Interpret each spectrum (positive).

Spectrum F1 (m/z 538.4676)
57.0695:486[C4H9+] 59.0491:136[C3H7O+] 69.0697:125[C5H9+] 71.0851:999[C5H11+] 83.0853:104[C6H11+] 85.1007:976[C6H13+] 87.0799:74[C5H11O+] 89.0592:264 97.1004:157[C7H13+] 99.1166:172[C7H15+] 103.0750:361[C5H11O2+] 111.1164:370[C8H15+] 113.1323:134[C8H17+] 125.1320:293[C9H17+] 127.1479:76[C9H19+] 131.1056:55[C7H15O2+] 147.1015:211[C7H15O3+] 161.1174:64[C8H17O3+]
Interpretation: Ion C29H64NO7+, likely [M+NH4]+ of C29H60O7; structure open. Confidence 0.90. Retention 658 s.
Candidates for C29H60O7 [M+NH4]+, with the chance of each: CCCCCCCCCCCCCOCC(C)OCC(C)OCC(C)OCC(C)OCCOCCO: 0.25; CCCCCCCCCCCCCCOCC(C)OCC(C)OCC(C)OCCOCCOCCO: 0.04; CCCCCCCCCCCCCCCOCC(C)OCC(C)OCCOCCOCCOCCO: 0.03; none of these: 0.68

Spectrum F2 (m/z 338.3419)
69.0695:100[C5H9+] 81.0694:106[C6H9+] 83.0850:208[C6H11+] 95.0850:150[C7H11+] 97.1006:268[C7H13+] 100.0751:100[C5H10NO+] 109.1006:127[C8H13+] 111.1163:175[C8H15+] 114.0908:170[C6H12NO+] 121.1006:102[C9H13+] 128.1064:141[C7H14NO+] 135.1163:149[C10H15+] 142.1221:103[C8H16NO+] 149.1319:149[C11H17+] 303.3036:299[C22H39+ (loss of H2O + NH3)] 304.3071:98 321.3140:273[C22H41O+ (loss of NH3)] 338.3406:999[precursor]
Interpretation: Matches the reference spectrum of FA 22:1 amide: C22H43NO, ion [M+H]+. The chain is known only by its carbons and double bonds. Retention 689 s.

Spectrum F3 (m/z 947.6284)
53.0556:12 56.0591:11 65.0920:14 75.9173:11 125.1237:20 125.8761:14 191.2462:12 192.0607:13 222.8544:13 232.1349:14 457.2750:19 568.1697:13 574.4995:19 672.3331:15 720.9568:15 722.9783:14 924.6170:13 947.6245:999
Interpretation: Not annotated. Retention 694 s.

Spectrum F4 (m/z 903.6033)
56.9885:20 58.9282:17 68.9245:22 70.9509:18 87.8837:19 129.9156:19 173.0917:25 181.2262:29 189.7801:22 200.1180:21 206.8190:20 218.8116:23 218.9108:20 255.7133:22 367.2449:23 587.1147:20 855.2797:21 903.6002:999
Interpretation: Unassigned. Retention 697 s.

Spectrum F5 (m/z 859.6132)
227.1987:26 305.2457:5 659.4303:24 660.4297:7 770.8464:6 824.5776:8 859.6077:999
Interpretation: Unassigned. Retention 729 s.

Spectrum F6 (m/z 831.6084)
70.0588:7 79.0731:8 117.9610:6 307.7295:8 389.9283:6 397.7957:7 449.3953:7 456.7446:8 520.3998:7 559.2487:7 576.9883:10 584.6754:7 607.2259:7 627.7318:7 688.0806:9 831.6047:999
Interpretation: No confident match or formula. Retention 753 s.

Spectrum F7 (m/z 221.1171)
137.0592:22[C8H9O2+ (loss of C5H8O)] 161.0952:44[C11H13O+ (loss of C2H4O2)] 165.0539:394[C9H9O3+ (loss of C4H8)] 175.0749:26[C11H11O2+ (loss of C2H6O)] 175.1111:56[C12H15O+ (loss of CH2O2)] 179.1057:314[C11H15O2+ (loss of C2H2O)] 193.0847:21[C11H13O3+ (loss of C2H4)] 193.1215:37[C12H17O2+ (loss of CO)] 203.0700:26 203.1054:110[C13H15O2+ (loss of H2O)] 221.1156:999[precursor]
Interpretation: Ion formula C13H17O3+; adduct and structure open. Confidence 1.00. Retention 858 s.

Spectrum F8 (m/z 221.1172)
137.0591:24[C8H9O2+ (loss of C5H8O)] 147.1158:22[C11H15+ (loss of C2H2O3)] 161.0586:17[C10H9O2+ (loss of C3H8O)] 161.0953:51[C11H13O+ (loss of C2H4O2)] 165.0540:388[C9H9O3+ (loss of C4H8)] 175.1106:44[C12H15O+ (loss of CH2O2)] 179.1059:329[C11H15O2+ (loss of C2H2O)] 193.1213:42[C12H17O2+ (loss of CO)] 203.0697:25 203.1057:101[C13H15O2+ (loss of H2O)] 221.1157:999[precursor]
Interpretation: Ion formula C13H17O3+; adduct and structure open. Confidence 1.00. Retention 860 s.

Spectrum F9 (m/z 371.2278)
87.0436:54[C4H7O2+] 89.0592:999[C4H9O2+] 107.0694:91[C4H11O3+] 130.0856:72 131.0709:46 133.0855:952 177.1116:144[C8H17O4+]
Interpretation: [M+H]+ of C16H34O9: Octaethylene glycol, OCCOCCOCCOCCOCCOCCOCCOCCO, or an isomer much like it. Class: Organooxygen compounds. Confidence 0.93. Retention 866 s.
Candidates for C16H34O9 [M+H]+, with the chance of each: Octaethylene glycol, OCCOCCOCCOCCOCCOCCOCCOCCO: 0.46; none of these: 0.54

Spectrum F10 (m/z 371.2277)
89.0592:999[C4H9O2+] 107.0704:84[C4H11O3+] 130.0858:72 133.0854:919 149.1179:60 177.1112:142[C8H17O4+] 250.1356:43
Interpretation: [M+H]+ of C16H34O9: Octaethylene glycol, OCCOCCOCCOCCOCCOCCOCCOCCO, or an isomer much like it. Confidence 0.92. Retention 867 s.
Candidates for C16H34O9 [M+H]+, with the chance of each: Octaethylene glycol, OCCOCCOCCOCCOCCOCCOCCOCCO: 0.45; none of these: 0.55

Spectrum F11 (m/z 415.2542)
54.0031:44 87.0436:70[C4H7O2+] 89.0592:999[C4H9O2+] 107.0700:71[C4H11O3+] 133.0854:839 146.9082:56 177.1118:116[C8H17O4+] 207.9903:41 223.1640:49 229.0527:42 292.8379:46
Interpretation: [M+H]+ of C18H38O10: Nonaethylene glycol, OCCOCCOCCOCCOCCOCCOCCOCCOCCO, or an isomer much like it. Confidence 0.93. Retention 868 s.
Candidates for C18H38O10 [M+H]+, with the chance of each: Nonaethylene glycol, OCCOCCOCCOCCOCCOCCOCCOCCOCCO: 0.46; none of these: 0.54

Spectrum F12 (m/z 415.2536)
87.0437:73[C4H7O2+] 89.0593:999[C4H9O2+] 130.0864:82 133.0855:738 177.1121:118[C8H17O4+] 313.1648:45 401.7273:43
Interpretation: [M+H]+ of C18H38O10: Nonaethylene glycol, OCCOCCOCCOCCOCCOCCOCCOCCOCCO, or an isomer much like it. Class: Organooxygen compounds. Confidence 0.91. Retention 870 s.
Candidates for C18H38O10 [M+H]+, with the chance of each: Nonaethylene glycol, OCCOCCOCCOCCOCCOCCOCCOCCOCCO: 0.45; none of these: 0.55

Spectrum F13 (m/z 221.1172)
137.0590:34[C8H9O2+ (loss of C5H8O)] 147.1156:18[C11H15+ (loss of C2H2O3)] 161.0954:42[C11H13O+ (loss of C2H4O2)] 165.0541:437[C9H9O3+ (loss of C4H8)] 175.0744:23[C11H11O2+ (loss of C2H6O)] 175.1110:49[C12H15O+ (loss of CH2O2)] 179.1061:328[C11H15O2+ (loss of C2H2O)] 193.1211:44[C12H17O2+ (loss of CO)] 203.1060:114[C13H15O2+ (loss of H2O)] 221.1160:999[precursor]
Interpretation: Ion formula C13H17O3+; adduct and structure open. Confidence 1.00. Retention 871 s.

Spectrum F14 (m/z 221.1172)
133.0998:18 137.0584:23[C8H9O2+ (loss of C5H8O)] 161.0956:43[C11H13O+ (loss of C2H4O2)] 165.0539:404[C9H9O3+ (loss of C4H8)] 175.0740:20[C11H11O2+ (loss of C2H6O)] 175.1110:50[C12H15O+ (loss of CH2O2)] 179.1058:309[C11H15O2+ (loss of C2H2O)] 193.1214:48[C12H17O2+ (loss of CO)] 203.0686:19 203.1054:101[C13H15O2+ (loss of H2O)] 221.1156:999[precursor]
Interpretation: Ion formula C13H17O3+; adduct and structure open. Confidence 1.00. Retention 873 s.

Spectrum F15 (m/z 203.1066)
133.1000:12 147.0802:14[C10H11O+ (loss of C3H4O)] 157.1006:28[C12H13+ (loss of CH2O2)] 161.0588:12[C10H9O2+ (loss of C3H6)] 161.0955:279[C11H13O+ (loss of C2H2O)] 175.0737:35[C11H11O2+ (loss of C2H4)] 175.1113:92[C12H15O+ (loss of CO)] 185.0589:15 185.0954:22[C13H13O+ (loss of H2O)] 203.1057:999[precursor]
Interpretation: Ion formula C13H15O2+; adduct and structure open. Confidence 1.00. Retention 877 s.

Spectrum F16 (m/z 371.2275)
87.0437:49[C4H7O2+] 89.0591:999[C4H9O2+] 107.0701:93[C4H11O3+] 130.0862:94 133.0853:945 177.1118:145[C8H17O4+]
Interpretation: [M+H]+ of C16H34O9: Octaethylene glycol, OCCOCCOCCOCCOCCOCCOCCOCCO, or an isomer much like it. Confidence 0.92. Retention 878 s.
Candidates for C16H34O9 [M+H]+, with the chance of each: Octaethylene glycol, OCCOCCOCCOCCOCCOCCOCCOCCO: 0.46; none of these: 0.54

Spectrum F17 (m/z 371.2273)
89.0591:999[C4H9O2+] 107.0695:84[C4H11O3+] 130.0852:79 133.0852:943 177.1113:158[C8H17O4+]
Interpretation: [M+H]+ of C16H34O9: Octaethylene glycol, OCCOCCOCCOCCOCCOCCOCCOCCO, or an isomer much like it. Class: Organooxygen compounds. Confidence 0.93. Retention 880 s.
Candidates for C16H34O9 [M+H]+, with the chance of each: Octaethylene glycol, OCCOCCOCCOCCOCCOCCOCCOCCO: 0.46; none of these: 0.54

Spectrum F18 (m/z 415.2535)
87.0438:46[C4H7O2+] 89.0592:983[C4H9O2+] 99.0705:42 107.0701:69[C4H11O3+] 130.0867:91 133.0853:999 177.1111:171[C8H17O4+] 260.0374:44 269.1057:46 288.8069:50 312.8542:49 332.0616:47
Interpretation: [M+H]+ of C18H38O10: Nonaethylene glycol, OCCOCCOCCOCCOCCOCCOCCOCCOCCO, or an isomer much like it. Confidence 0.93. Retention 881 s.
Candidates for C18H38O10 [M+H]+, with the chance of each: Nonaethylene glycol, OCCOCCOCCOCCOCCOCCOCCOCCOCCO: 0.46; none of these: 0.54

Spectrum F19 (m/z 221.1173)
137.0591:35[C8H9O2+ (loss of C5H8O)] 161.0588:18[C10H9O2+ (loss of C3H8O)] 161.0957:60[C11H13O+ (loss of C2H4O2)] 165.0540:415[C9H9O3+ (loss of C4H8)] 165.0896:17[C10H13O2+ (loss of C3H4O)] 175.0741:20[C11H11O2+ (loss of C2H6O)] 175.1110:59[C12H15O+ (loss of CH2O2)] 179.0688:18[C10H11O3+ (loss of C3H6)] 179.1060:322[C11H15O2+ (loss of C2H2O)] 193.1212:47[C12H17O2+ (loss of CO)] 203.0690:24 203.1057:114[C13H15O2+ (loss of H2O)] 221.1159:999[precursor]
Interpretation: Ion formula C13H17O3+; adduct and structure open. Confidence 1.00. Retention 884 s.

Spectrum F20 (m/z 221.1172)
133.1001:21 137.0594:31[C8H9O2+ (loss of C5H8O)] 147.1160:18[C11H15+ (loss of C2H2O3)] 161.0952:57[C11H13O+ (loss of C2H4O2)] 163.0749:20[C10H11O2+ (loss of C3H6O)] 165.0538:427[C9H9O3+ (loss of C4H8)] 175.0749:17[C11H11O2+ (loss of C2H6O)] 175.1107:55[C12H15O+ (loss of CH2O2)] 179.1057:327[C11H15O2+ (loss of C2H2O)] 193.1212:58[C12H17O2+ (loss of CO)] 203.0674:32 203.1056:126[C13H15O2+ (loss of H2O)] 221.1156:999[precursor]
Interpretation: Ion formula C13H17O3+; adduct and structure open. Confidence 1.00. Retention 886 s.

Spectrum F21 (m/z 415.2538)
87.0435:59[C4H7O2+] 89.0590:969[C4H9O2+] 107.0691:111[C4H11O3+] 133.0851:999 177.1113:122[C8H17O4+] 278.8849:43
Interpretation: [M+H]+ of C18H38O10: Nonaethylene glycol, OCCOCCOCCOCCOCCOCCOCCOCCOCCO, or an isomer much like it. Confidence 0.93. Retention 889 s.
Candidates for C18H38O10 [M+H]+, with the chance of each: Nonaethylene glycol, OCCOCCOCCOCCOCCOCCOCCOCCOCCO: 0.46; none of these: 0.54

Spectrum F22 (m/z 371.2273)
89.0591:999[C4H9O2+] 107.0695:63[C4H11O3+] 130.0853:50 133.0853:844 177.1117:120[C8H17O4+]
Interpretation: [M+H]+ of C16H34O9: Octaethylene glycol, OCCOCCOCCOCCOCCOCCOCCOCCO, or an isomer much like it. Confidence 0.93. Retention 891 s.
Candidates for C16H34O9 [M+H]+, with the chance of each: Octaethylene glycol, OCCOCCOCCOCCOCCOCCOCCOCCO: 0.46; none of these: 0.54

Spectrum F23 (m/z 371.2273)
87.0435:42[C4H7O2+] 89.0592:999[C4H9O2+] 107.0692:59[C4H11O3+] 130.0852:64 133.0854:811 177.1114:190[C8H17O4+]
Interpretation: [M+H]+ of C16H34O9: Octaethylene glycol, OCCOCCOCCOCCOCCOCCOCCOCCO, or an isomer much like it. Confidence 0.93. Retention 893 s.
Candidates for C16H34O9 [M+H]+, with the chance of each: Octaethylene glycol, OCCOCCOCCOCCOCCOCCOCCOCCO: 0.46; none of these: 0.54

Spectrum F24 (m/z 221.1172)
133.1003:19 137.0590:32[C8H9O2+ (loss of C5H8O)] 147.0799:17[C10H11O+ (loss of C3H6O2)] 147.1163:17[C11H15+ (loss of C2H2O3)] 161.0587:16[C10H9O2+ (loss of C3H8O)] 161.0953:36[C11H13O+ (loss of C2H4O2)] 165.0539:370[C9H9O3+ (loss of C4H8)] 175.0743:26[C11H11O2+ (loss of C2H6O)] 175.1112:53[C12H15O+ (loss of CH2O2)] 179.1059:290[C11H15O2+ (loss of C2H2O)] 193.1210:48[C12H17O2+ (loss of CO)] 203.0690:33 203.1056:123[C13H15O2+ (loss of H2O)] 203.1415:15 221.1157:999[precursor]
Interpretation: Ion formula C13H17O3+; adduct and structure open. Confidence 1.00. Retention 897 s.

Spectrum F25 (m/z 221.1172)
137.0593:20[C8H9O2+ (loss of C5H8O)] 161.0593:20[C10H9O2+ (loss of C3H8O)] 161.0954:41[C11H13O+ (loss of C2H4O2)] 163.0751:19[C10H11O2+ (loss of C3H6O)] 165.0541:369[C9H9O3+ (loss of C4H8)] 175.0748:17[C11H11O2+ (loss of C2H6O)] 175.1106:47[C12H15O+ (loss of CH2O2)] 179.1061:318[C11H15O2+ (loss of C2H2O)] 193.1218:36[C12H17O2+ (loss of CO)] 203.1058:118[C13H15O2+ (loss of H2O)] 221.1160:999[precursor]
Interpretation: Ion formula C13H17O3+; adduct and structure open. Confidence 1.00. Retention 899 s.

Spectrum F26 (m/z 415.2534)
79.9844:43 89.0592:999[C4H9O2+] 107.0694:91[C4H11O3+] 131.0692:46[C6H11O3+] 133.0853:964 177.1113:158[C8H17O4+]
Interpretation: [M+H]+ of C18H38O10: Nonaethylene glycol, OCCOCCOCCOCCOCCOCCOCCOCCOCCO, or an isomer much like it. Class: Organooxygen compounds. Confidence 0.93. Retention 900 s.
Candidates for C18H38O10 [M+H]+, with the chance of each: Nonaethylene glycol, OCCOCCOCCOCCOCCOCCOCCOCCOCCO: 0.46; none of these: 0.54

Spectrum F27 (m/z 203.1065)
157.1005:25[C12H13+ (loss of CH2O2)] 159.1163:13[C12H15+ (loss of CO2)] 161.0955:302[C11H13O+ (loss of C2H2O)] 175.0746:23[C11H11O2+ (loss of C2H4)] 175.1111:83[C12H15O+ (loss of CO)] 185.0948:17[C13H13O+ (loss of H2O)] 203.1058:999[precursor]
Interpretation: Ion formula C13H15O2+; adduct and structure open. Confidence 1.00. Retention 901 s.

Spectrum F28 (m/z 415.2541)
78.0437:41 87.0440:60[C4H7O2+] 89.0592:999[C4H9O2+] 107.0693:134[C4H11O3+] 130.0864:80 133.0854:750 177.1122:125[C8H17O4+] 226.0777:41 329.3829:42
Interpretation: [M+H]+ of C18H38O10: Nonaethylene glycol, OCCOCCOCCOCCOCCOCCOCCOCCOCCO, or an isomer much like it. Confidence 0.92. Retention 902 s.
Candidates for C18H38O10 [M+H]+, with the chance of each: Nonaethylene glycol, OCCOCCOCCOCCOCCOCCOCCOCCOCCO: 0.45; none of these: 0.55

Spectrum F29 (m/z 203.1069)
147.0796:18[C10H11O+ (loss of C3H4O)] 157.1007:21[C12H13+ (loss of CH2O2)] 161.0955:310[C11H13O+ (loss of C2H2O)] 175.0742:31[C11H11O2+ (loss of C2H4)] 175.1111:95[C12H15O+ (loss of CO)] 185.0955:23[C13H13O+ (loss of H2O)] 203.1058:999[precursor]
Interpretation: Ion formula C13H15O2+; adduct and structure open. Confidence 1.00. Retention 903 s.

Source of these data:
Source given for the study: environmental samples
Acquired on: LTQ Orbitrap Elite
Setting: surf zone
Site: Imperial Beach
Method: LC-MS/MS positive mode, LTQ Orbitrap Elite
Latitude and longitude as deposited: 32.58 N, 117.13 W
Extract: PPL solid-phase extraction
Material: seawater or river water
Title: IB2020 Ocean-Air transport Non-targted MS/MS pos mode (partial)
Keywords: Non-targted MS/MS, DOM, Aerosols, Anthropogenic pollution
